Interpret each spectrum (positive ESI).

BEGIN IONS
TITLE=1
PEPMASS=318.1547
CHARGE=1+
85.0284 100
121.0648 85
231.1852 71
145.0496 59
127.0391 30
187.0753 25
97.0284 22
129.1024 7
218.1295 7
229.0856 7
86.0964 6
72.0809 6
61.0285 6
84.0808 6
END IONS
Ion C14H24NO7+, likely [M+NH4]+ of C14H20O7; structure open. Retention time: 200 s.
Peak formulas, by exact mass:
- 229.0856 C14H13O3+ (loss of H11NO4)
- 187.0753 C12H11O2+
- 145.0496 C6H9O4+
- 127.0391 C6H7O3+
- 121.0648 C8H9O+
- 97.0284 C5H5O2+
- 85.0284 C4H5O2+
- 61.0285 C2H5O2+

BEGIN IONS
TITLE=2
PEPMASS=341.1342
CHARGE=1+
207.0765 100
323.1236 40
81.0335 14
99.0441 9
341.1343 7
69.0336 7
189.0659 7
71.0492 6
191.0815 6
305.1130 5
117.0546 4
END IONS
Ion C15H21N2O7+, likely [M+H]+ of C15H20N2O7; structure open. Retention time: 182 s.
Peak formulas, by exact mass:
- 341.1343 C15H21N2O7+ (precursor)
- 323.1236 C15H19N2O6+ (loss of H2O)
- 305.1130 C15H17N2O5+ (loss of 2 H2O)
- 207.0765 C10H11N2O3+
- 191.0815 C10H11N2O2+
- 189.0659 C10H9N2O2+
- 99.0441 C5H7O2+
- 81.0335 C5H5O+
- 71.0492 C4H7O+
- 69.0336 C4H5O+

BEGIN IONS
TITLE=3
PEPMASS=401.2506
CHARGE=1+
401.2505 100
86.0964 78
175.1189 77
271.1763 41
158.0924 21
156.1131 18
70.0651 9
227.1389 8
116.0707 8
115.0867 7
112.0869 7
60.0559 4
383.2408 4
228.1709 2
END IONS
Ion C17H33N6O5+, likely [M+H]+ of C17H32N6O5; structure open. Retention time: 190 s.
Peak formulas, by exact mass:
- 401.2505 C17H33N6O5+ (precursor)
- 383.2408 C17H31N6O4+ (loss of H2O)
- 271.1763 C12H23N4O3+
- 227.1389 C11H19N2O3+
- 175.1189 C6H15N4O2+
- 158.0924 C6H12N3O2+
- 156.1131 C7H14N3O+
- 116.0707 C5H10NO2+
- 115.0867 C5H11N2O+
- 112.0869 C5H10N3+
- 86.0964 C5H12N+
- 70.0651 C4H8N+

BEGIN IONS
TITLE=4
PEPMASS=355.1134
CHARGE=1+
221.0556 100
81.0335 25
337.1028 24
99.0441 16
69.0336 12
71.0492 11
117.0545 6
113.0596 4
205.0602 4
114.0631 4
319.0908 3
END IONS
Ion C15H19N2O8+, likely [M+H]+ of C15H18N2O8; structure open. Retention time: 191 s.
Peak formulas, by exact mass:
- 337.1028 C15H17N2O7+ (loss of H2O)
- 221.0556 C10H9N2O4+
- 117.0545 C5H9O3+
- 113.0596 C6H9O2+
- 99.0441 C5H7O2+
- 81.0335 C5H5O+
- 71.0492 C4H7O+
- 69.0336 C4H5O+

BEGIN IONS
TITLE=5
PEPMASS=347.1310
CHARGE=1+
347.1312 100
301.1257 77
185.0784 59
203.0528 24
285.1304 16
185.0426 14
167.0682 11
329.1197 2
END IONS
Ion C13H24NaO9+, likely [M+Na]+ of C13H24O9; structure open. Retention time: 190 s.
Candidates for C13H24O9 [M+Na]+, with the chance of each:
- O=C(O)C(O)CCCCCOC1OC(CO)C(O)C(O)C1O (in silico) (11%)
- none of these (89%)
Peak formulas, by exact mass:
- 347.1312 C13H24NaO9+ (precursor)
- 301.1257 C12H22NaO7+ (loss of CH2O2)
- 285.1304 C12H22NaO6+ (loss of CH2O3)
- 203.0528 C6H12NaO6+
- 185.0784 C7H14NaO4+
- 185.0426 C6H10NaO5+
- 167.0682 C7H12NaO3+

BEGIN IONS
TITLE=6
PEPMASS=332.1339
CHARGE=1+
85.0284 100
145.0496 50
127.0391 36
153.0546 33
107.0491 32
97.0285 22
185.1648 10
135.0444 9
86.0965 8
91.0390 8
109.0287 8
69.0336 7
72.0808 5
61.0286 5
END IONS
The ion is C14H22NO8+. Retention time: 176 s.
Peak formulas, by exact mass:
- 153.0546 C8H9O3+
- 145.0496 C6H9O4+
- 135.0444 C8H7O2+
- 127.0391 C6H7O3+
- 109.0287 C6H5O2+
- 107.0491 C7H7O+
- 97.0285 C5H5O2+
- 91.0390 C3H7O3+
- 85.0284 C4H5O2+
- 69.0336 C4H5O+
- 61.0286 C2H5O2+

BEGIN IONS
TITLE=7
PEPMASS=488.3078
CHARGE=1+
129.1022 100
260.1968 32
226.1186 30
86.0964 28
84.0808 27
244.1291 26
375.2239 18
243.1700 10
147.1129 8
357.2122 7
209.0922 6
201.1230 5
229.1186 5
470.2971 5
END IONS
Ion C22H42N5O7+, likely [M+H]+ of C22H41N5O7; structure open. Retention time: 193 s.
Peak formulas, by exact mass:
- 470.2971 C22H40N5O6+ (loss of H2O)
- 375.2239 C16H31N4O6+
- 260.1968 C12H26N3O3+
- 244.1291 C10H18N3O4+
- 243.1700 C12H23N2O3+
- 229.1186 C10H17N2O4+
- 226.1186 C10H16N3O3+
- 209.0922 C10H13N2O3+
- 201.1230 C9H17N2O3+
- 147.1129 C6H15N2O2+
- 129.1022 C6H13N2O+
- 86.0964 C5H12N+
- 84.0808 C5H10N+

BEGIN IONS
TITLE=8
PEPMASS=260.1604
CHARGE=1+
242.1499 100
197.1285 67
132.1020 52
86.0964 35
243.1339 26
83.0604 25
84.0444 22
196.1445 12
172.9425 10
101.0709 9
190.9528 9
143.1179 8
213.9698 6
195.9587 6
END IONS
Ion C11H22N3O4+, likely [M+H]+ of C11H21N3O4; structure open. Retention time: 149 s.
Candidates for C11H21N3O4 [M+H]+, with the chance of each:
- Gln-Ile, CCC(C)C(NC(=O)C(N)CCC(N)=O)C(=O)O (10%)
- Gln-Leu, CC(C)CC(NC(=O)C(N)CCC(N)=O)C(=O)O (6%)
- none of these (84%)
Peak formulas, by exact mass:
- 243.1339 C11H19N2O4+ (loss of NH3)
- 242.1499 C11H20N3O3+ (loss of H2O)
- 197.1285 C10H17N2O2+ (loss of CH5NO2)
- 196.1445 C10H18N3O+ (loss of CH2O2 + H2O)
- 143.1179 C7H15N2O+
- 132.1020 C6H14NO2+
- 101.0709 C4H9N2O+
- 86.0964 C5H12N+
- 84.0444 C4H6NO+
- 83.0604 C4H7N2+

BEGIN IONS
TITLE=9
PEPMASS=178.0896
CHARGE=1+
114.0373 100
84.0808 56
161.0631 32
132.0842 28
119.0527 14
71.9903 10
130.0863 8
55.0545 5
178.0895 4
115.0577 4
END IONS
Ion C7H16NO2S+, likely [M+H]+ of C7H15NO2S; structure open. Retention time: 138 s.
Candidates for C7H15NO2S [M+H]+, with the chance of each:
- Dihomomethionine, CSCCCCC(N)C(=O)O (18%)
- none of these (82%)
Peak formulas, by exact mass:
- 178.0895 C7H16NO2S+ (precursor)
- 161.0631 C7H13O2S+ (loss of NH3)
- 132.0842 C6H14NS+ (loss of CH2O2)
- 130.0863 C6H12NO2+ (loss of CH4S)
- 119.0527 C5H11OS+ (loss of C2H5NO)
- 115.0577 C6H11S+ (loss of CH5NO2)
- 114.0373 C5H8NS+ (loss of C2H8O2)
- 84.0808 C5H10N+ (loss of C2H6O2S)
- 71.9903 C2H2NS+
- 55.0545 C4H7+

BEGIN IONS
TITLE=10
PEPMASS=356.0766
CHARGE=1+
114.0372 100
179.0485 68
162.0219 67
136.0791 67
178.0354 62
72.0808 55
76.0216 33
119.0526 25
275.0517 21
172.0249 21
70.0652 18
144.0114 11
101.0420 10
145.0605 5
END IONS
Ion C11H22N3O4S3+, likely [M+H]+ of C11H21N3O4S3; structure open. Retention time: 166 s.
Candidates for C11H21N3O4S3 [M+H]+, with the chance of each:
- Sulforaphane-cysteine-glycine, C[S+]([O-])CCCCN=C(S)SCC(N)C(=O)NCC(=O)O (44%)
- none of these (56%)
Peak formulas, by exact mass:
- 275.0517 C10H15N2O3S2+ (loss of CH7NOS)
- 179.0485 C5H11N2O3S+
- 178.0354 C6H12NOS2+
- 172.0249 C7H10NS2+
- 162.0219 C5H8NO3S+
- 145.0605 C5H9N2O3+
- 144.0114 C5H6NO2S+
- 136.0791 C5H14NOS+
- 119.0526 C5H11OS+
- 114.0372 C5H8NS+
- 101.0420 C5H9S+
- 76.0216 C2H6NS+
- 72.0808 C4H10N+
- 70.0652 C4H8N+

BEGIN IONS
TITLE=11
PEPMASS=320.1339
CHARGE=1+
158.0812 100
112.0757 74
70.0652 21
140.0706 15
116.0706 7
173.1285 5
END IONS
The ion is C13H22NO8+. Retention time: 142 s.
Peak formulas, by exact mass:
- 158.0812 C7H12NO3+
- 140.0706 C7H10NO2+
- 116.0706 C5H10NO2+
- 112.0757 C6H10NO+
- 70.0652 C4H8N+

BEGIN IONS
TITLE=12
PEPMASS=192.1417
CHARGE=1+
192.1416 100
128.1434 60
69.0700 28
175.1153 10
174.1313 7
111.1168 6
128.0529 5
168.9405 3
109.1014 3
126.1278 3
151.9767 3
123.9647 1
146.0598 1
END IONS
Ion C9H22NOS+, likely [M+H]+ of C9H21NOS; structure open. Retention time: 174 s.
Candidates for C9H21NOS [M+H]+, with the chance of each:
- 8-aminooctyl-methyl-oxidosulfanium, C[S+]([O-])CCCCCCCCN (48%)
- none of these (52%)
Peak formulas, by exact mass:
- 192.1416 C9H22NOS+ (precursor)
- 175.1153 C9H19OS+ (loss of NH3)
- 174.1313 C9H20NS+ (loss of H2O)
- 128.1434 C8H18N+ (loss of CH4OS)
- 126.1278 C8H16N+ (loss of CH6OS)
- 111.1168 C8H15+ (loss of CH7NOS)
- 109.1014 C8H13+ (loss of CH9NOS)
- 69.0700 C5H9+

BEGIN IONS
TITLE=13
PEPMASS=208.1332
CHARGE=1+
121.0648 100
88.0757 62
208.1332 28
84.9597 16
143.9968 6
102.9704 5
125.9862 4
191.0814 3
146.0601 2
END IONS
The ion is C12H18NO2+. Retention time: 204 s.
Peak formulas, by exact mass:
- 208.1332 C12H18NO2+ (precursor)
- 121.0648 C8H9O+ (loss of C4H9NO)
- 88.0757 C4H10NO+

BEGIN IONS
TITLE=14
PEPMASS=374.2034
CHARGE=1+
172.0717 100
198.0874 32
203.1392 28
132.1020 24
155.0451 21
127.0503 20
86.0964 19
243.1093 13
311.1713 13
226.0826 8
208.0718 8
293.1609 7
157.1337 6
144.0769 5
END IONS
Ion C15H28N5O6+, likely [M+H]+ of C15H27N5O6; structure open. Retention time: 179 s.
Peak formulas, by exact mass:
- 311.1713 C14H23N4O4+ (loss of CH5NO2)
- 293.1609 C14H21N4O3+ (loss of CH7NO3)
- 243.1093 C9H15N4O4+
- 226.0826 C9H12N3O4+
- 203.1392 C9H19N2O3+
- 198.0874 C8H12N3O3+
- 172.0717 C6H10N3O3+
- 157.1337 C8H17N2O+
- 155.0451 C6H7N2O3+
- 144.0769 C5H10N3O2+
- 132.1020 C6H14NO2+
- 127.0503 C5H7N2O2+
- 86.0964 C5H12N+

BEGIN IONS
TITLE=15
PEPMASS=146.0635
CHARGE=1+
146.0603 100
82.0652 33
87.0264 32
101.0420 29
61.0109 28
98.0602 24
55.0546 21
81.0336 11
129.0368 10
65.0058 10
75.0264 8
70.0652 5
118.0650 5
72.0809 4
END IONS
No annotation. Retention time: 206 s.

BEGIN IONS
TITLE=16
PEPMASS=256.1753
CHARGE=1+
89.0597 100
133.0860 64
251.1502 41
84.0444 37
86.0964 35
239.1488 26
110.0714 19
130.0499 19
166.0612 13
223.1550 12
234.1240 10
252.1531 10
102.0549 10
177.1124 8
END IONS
The ion is C10H26NO6+. Likely class: Organooxygen compounds. Retention time: 187 s.
Peak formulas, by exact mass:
- 239.1488 C10H23O6+ (loss of NH3)
- 177.1124 C8H17O4+ (loss of C2H9NO2)
- 133.0860 C6H13O3+
- 89.0597 C4H9O2+

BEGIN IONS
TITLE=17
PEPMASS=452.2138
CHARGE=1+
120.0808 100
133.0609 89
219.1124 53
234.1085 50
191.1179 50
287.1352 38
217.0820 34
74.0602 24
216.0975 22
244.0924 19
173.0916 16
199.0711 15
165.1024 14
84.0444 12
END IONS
Ion C20H30N5O7+, likely [M+H]+ of C20H29N5O7; structure open. Retention time: 157 s.
Peak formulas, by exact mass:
- 287.1352 C11H19N4O5+
- 244.0924 C9H14N3O5+
- 234.1085 C8H16N3O5+
- 219.1124 C12H15N2O2+
- 217.0820 C8H13N2O5+
- 216.0975 C8H14N3O4+
- 199.0711 C8H11N2O4+
- 191.1179 C11H15N2O+
- 173.0916 C7H13N2O3+
- 165.1024 C9H13N2O+
- 133.0609 C4H9N2O3+
- 120.0808 C8H10N+
- 84.0444 C4H6NO+
- 74.0602 C3H8NO+

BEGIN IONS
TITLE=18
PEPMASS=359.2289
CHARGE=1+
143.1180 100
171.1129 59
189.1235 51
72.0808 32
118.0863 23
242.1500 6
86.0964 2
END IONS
Ion C16H31N4O5+, likely [M+H]+ of C16H30N4O5; structure open. Retention time: 199 s.
Peak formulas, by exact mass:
- 242.1500 C11H20N3O3+
- 189.1235 C8H17N2O3+
- 171.1129 C8H15N2O2+
- 143.1180 C7H15N2O+
- 118.0863 C5H12NO2+
- 72.0808 C4H10N+

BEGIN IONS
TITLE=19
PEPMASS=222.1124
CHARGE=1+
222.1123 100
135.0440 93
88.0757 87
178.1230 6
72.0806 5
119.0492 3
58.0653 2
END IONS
The ion is C12H16NO3+. Retention time: 126 s.
Candidates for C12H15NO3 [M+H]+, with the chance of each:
- 2-morpholin-4-yl-2-phenylacetic acid, O=C(O)C(c1ccccc1)N1CCOCC1 (30%)
- 2-(morpholin-4-ylmethyl)benzoic acid, O=C(O)c1ccccc1CN1CCOCC1 (6%)
- 4-hydroxy-3-(morpholin-4-ylmethyl)benzaldehyde, O=Cc1ccc(O)c(CN2CCOCC2)c1 (4%)
- none of these (60%)
Peak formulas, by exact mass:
- 222.1123 C12H16NO3+ (precursor)
- 178.1230 C11H16NO+ (loss of CO2)
- 135.0440 C8H7O2+ (loss of C4H9NO)
- 88.0757 C4H10NO+
- 72.0806 C4H10N+

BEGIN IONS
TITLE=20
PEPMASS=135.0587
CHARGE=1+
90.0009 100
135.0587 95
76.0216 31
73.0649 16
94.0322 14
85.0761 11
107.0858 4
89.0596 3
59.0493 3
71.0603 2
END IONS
Ion C4H11N2OS+, likely [M+H]+ of C4H10N2OS; structure open. Retention time: 173 s.
Peak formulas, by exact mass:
- 135.0587 C4H11N2OS+ (precursor)
- 94.0322 C2H8NOS+ (loss of C2H3N)
- 90.0009 C2H4NOS+ (loss of C2H7N)
- 85.0761 C4H9N2+ (loss of H2OS)
- 76.0216 C2H6NS+ (loss of C2H5NO)
- 73.0649 C4H9O+ (loss of H2N2S)

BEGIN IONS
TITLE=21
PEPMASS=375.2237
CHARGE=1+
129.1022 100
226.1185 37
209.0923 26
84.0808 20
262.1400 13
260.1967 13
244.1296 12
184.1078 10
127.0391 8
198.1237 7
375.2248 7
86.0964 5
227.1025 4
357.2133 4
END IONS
The ion is C16H31N4O6+. Retention time: 194 s.
Peak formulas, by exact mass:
- 375.2248 C16H31N4O6+ (precursor)
- 357.2133 C16H29N4O5+ (loss of H2O)
- 262.1400 C10H20N3O5+
- 260.1967 C12H26N3O3+
- 244.1296 C10H18N3O4+
- 227.1025 C10H15N2O4+
- 226.1185 C10H16N3O3+
- 198.1237 C9H16N3O2+
- 184.1078 C8H14N3O2+
- 129.1022 C6H13N2O+
- 127.0391 C6H7O3+
- 86.0964 C5H12N+
- 84.0808 C5H10N+

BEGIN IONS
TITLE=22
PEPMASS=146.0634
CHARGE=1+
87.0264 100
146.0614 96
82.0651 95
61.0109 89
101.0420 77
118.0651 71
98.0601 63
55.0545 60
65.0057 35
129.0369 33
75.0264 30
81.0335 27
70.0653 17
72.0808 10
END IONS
No confident match or formula. Retention time: 194 s.

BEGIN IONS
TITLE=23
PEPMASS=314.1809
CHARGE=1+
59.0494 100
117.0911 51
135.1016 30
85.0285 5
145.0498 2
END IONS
The ion is C12H28NO8+. Retention time: 158 s.
Peak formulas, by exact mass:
- 135.1016 C6H15O3+
- 117.0911 C6H13O2+
- 85.0285 C4H5O2+
- 59.0494 C3H7O+

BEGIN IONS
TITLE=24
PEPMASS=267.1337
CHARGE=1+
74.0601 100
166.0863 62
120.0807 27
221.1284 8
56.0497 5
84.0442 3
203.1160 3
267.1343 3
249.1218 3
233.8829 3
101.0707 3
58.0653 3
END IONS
H-Thr-Phe-OH, C13H18N2O4, [M+H]+, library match (level 2). SMILES CC(O)C(N)C(=O)NC(Cc1ccccc1)C(=O)O. Retention time: 191 s.
Peak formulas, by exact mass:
- 267.1343 C13H19N2O4+ (precursor)
- 221.1284 C12H17N2O2+ (loss of CH2O2)
- 166.0863 C9H12NO2+
- 120.0807 C8H10N+ phenylalanine immonium
- 101.0707 C4H9N2O+
- 84.0442 C4H6NO+
- 74.0601 C3H8NO+
- 58.0653 C3H8N+
- 56.0497 C3H6N+

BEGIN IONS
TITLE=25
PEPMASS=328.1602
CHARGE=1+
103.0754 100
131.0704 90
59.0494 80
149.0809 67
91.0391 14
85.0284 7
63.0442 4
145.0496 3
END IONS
The ion is C12H26NO9+. Retention time: 158 s.
Peak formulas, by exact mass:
- 149.0809 C6H13O4+
- 131.0704 C6H11O3+
- 103.0754 C5H11O2+
- 91.0391 C3H7O3+
- 85.0284 C4H5O2+
- 63.0442 C2H7O2+
- 59.0494 C3H7O+

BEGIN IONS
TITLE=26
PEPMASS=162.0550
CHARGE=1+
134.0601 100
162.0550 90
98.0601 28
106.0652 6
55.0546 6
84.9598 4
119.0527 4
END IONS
The ion is C9H8NO2+. Retention time: 174 s.
Peak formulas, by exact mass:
- 162.0550 C9H8NO2+ (precursor)
- 134.0601 C8H8NO+ (loss of CO)
- 106.0652 C7H8N+ (loss of C2O2)

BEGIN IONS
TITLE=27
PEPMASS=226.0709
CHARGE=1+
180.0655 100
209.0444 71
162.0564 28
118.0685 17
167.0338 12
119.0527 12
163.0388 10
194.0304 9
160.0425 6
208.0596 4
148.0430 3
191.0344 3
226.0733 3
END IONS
Ion C10H12NO5+, likely [M+H]+ of C10H11NO5; structure open. Retention time: 140 s.
Candidates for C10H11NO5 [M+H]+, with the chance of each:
- 3-carboxytyrosine, NC(Cc1ccc(O)c(C(=O)O)c1)C(=O)O (50%)
- none of these (50%)
Peak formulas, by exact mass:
- 226.0733 C10H12NO5+ (precursor)
- 209.0444 C10H9O5+ (loss of NH3)
- 208.0596 C10H10NO4+ (loss of H2O)
- 180.0655 C9H10NO3+ (loss of CH2O2)
- 167.0338 C8H7O4+ (loss of C2H5NO)
- 163.0388 C9H7O3+ (loss of CH5NO2)

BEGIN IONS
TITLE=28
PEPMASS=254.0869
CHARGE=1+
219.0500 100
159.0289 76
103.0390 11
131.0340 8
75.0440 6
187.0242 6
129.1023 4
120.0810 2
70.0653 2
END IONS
Ion C8H16NO8+, likely [M+NH4]+ of C8H12O8; structure open. Retention time: 166 s.
Candidates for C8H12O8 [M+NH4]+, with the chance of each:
- COC(=O)C(O)C(O)(C(=O)OC)C(=O)OC (in silico) (13%)
- COC(=O)C(O)C(O)(CC(=O)O)C(=O)OC (9%)
- none of these (78%)
Peak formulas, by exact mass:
- 219.0500 C8H11O7+ (loss of H2O + NH3)
- 187.0242 C7H7O6+ (loss of CH9NO2)
- 159.0289 C6H7O5+ (loss of C2H9NO3)
- 131.0340 C5H7O4+
- 103.0390 C4H7O3+
- 75.0440 C3H7O2+

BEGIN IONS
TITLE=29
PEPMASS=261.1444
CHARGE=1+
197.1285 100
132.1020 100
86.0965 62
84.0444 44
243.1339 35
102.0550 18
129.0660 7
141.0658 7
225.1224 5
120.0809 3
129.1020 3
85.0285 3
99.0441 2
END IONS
Ion C11H21N2O5+, likely [M+H]+ of C11H20N2O5; structure open. Likely class: Carboxylic acids and derivatives. Retention time: 163 s.
Candidates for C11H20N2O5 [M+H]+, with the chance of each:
- Glu-Leu, CC(C)CC(NC(=O)C(N)CCC(=O)O)C(=O)O (50%)
- glutamylisoleucine, CCC(C)C(NC(=O)C(N)CCC(=O)O)C(=O)O (4%)
- none of these (46%)
Peak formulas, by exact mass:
- 243.1339 C11H19N2O4+ (loss of H2O)
- 197.1285 C10H17N2O2+ (loss of CH2O2 + H2O)
- 141.0658 C6H9N2O2+
- 132.1020 C6H14NO2+
- 129.0660 C5H9N2O2+
- 102.0550 C4H8NO2+
- 86.0965 C5H12N+
- 84.0444 C4H6NO+

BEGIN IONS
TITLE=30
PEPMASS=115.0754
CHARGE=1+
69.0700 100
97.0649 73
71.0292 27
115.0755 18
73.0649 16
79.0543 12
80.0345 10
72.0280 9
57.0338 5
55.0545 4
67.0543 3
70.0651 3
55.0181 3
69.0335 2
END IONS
The ion is C6H11O2+. Retention time: 205 s.
Peak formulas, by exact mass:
- 115.0755 C6H11O2+ (precursor)
- 97.0649 C6H9O+ (loss of H2O)
- 79.0543 C6H7+ (loss of 2 H2O)
- 73.0649 C4H9O+ (loss of C2H2O)
- 69.0700 C5H9+ (loss of CH2O2)
- 57.0338 C3H5O+ (loss of C3H6O)

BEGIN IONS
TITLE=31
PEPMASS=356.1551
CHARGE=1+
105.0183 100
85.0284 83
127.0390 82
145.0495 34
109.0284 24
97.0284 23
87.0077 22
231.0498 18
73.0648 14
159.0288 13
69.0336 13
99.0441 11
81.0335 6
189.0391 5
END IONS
Ion C13H26NO10+, likely [M+NH4]+ of C13H22O10; structure open. Retention time: 202 s.
Peak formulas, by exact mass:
- 189.0391 C7H9O6+
- 159.0288 C6H7O5+
- 145.0495 C6H9O4+
- 127.0390 C6H7O3+
- 109.0284 C6H5O2+
- 105.0183 C3H5O4+
- 99.0441 C5H7O2+
- 97.0284 C5H5O2+
- 87.0077 C3H3O3+
- 85.0284 C4H5O2+
- 81.0335 C5H5O+
- 73.0648 C4H9O+
- 69.0336 C4H5O+

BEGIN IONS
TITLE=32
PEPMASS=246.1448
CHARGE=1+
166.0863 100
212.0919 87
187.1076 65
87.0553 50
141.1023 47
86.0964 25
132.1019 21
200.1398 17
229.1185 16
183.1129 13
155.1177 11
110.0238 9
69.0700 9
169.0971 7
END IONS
Ion C10H20N3O4+, likely [M+H]+ of C10H19N3O4; structure open. Retention time: 145 s.
Candidates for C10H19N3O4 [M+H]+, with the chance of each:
- Asparaginyl-Isoleucine, CCC(C)C(NC(=O)C(N)CC(N)=O)C(=O)O (18%)
- Asn-Leu, CC(C)CC(NC(=O)C(N)CC(N)=O)C(=O)O (4%)
- none of these (78%)
Peak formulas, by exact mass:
- 229.1185 C10H17N2O4+ (loss of NH3)
- 200.1398 C9H18N3O2+ (loss of CH2O2)
- 187.1076 C8H15N2O3+ (loss of C2H5NO)
- 183.1129 C9H15N2O2+ (loss of CH5NO2)
- 169.0971 C8H13N2O2+ (loss of C2H7NO2)
- 166.0863 C9H12NO2+ (loss of CH8N2O2)
- 155.1177 C8H15N2O+ (loss of C2H5NO3)
- 141.1023 C7H13N2O+
- 132.1019 C6H14NO2+
- 110.0238 C5H4NO2+
- 87.0553 C3H7N2O+
- 86.0964 C5H12N+
- 69.0700 C5H9+

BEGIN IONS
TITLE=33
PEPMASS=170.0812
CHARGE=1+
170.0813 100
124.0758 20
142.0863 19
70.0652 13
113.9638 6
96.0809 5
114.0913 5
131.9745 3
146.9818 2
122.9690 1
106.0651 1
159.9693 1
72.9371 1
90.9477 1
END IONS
The ion is C8H12NO3+. Retention time: 159 s.
Candidates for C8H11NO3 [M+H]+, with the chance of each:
- CC1OC(=O)C2CCCN2C1=O (13%)
- none of these (87%)
Peak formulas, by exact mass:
- 170.0813 C8H12NO3+ (precursor)
- 142.0863 C7H12NO2+ (loss of CO)
- 124.0758 C7H10NO+ (loss of CH2O2)
- 114.0913 C6H12NO+ (loss of C2O2)
- 106.0651 C7H8N+ (loss of CH2O2 + H2O)
- 96.0809 C6H10N+ (loss of C2H2O3)
- 70.0652 C4H8N+

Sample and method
Sample origin: Arabidopsis thaliana
Mass spectrometer: Q Exactive
Genotype: tt4-2 mutant expressing kava CHS
Data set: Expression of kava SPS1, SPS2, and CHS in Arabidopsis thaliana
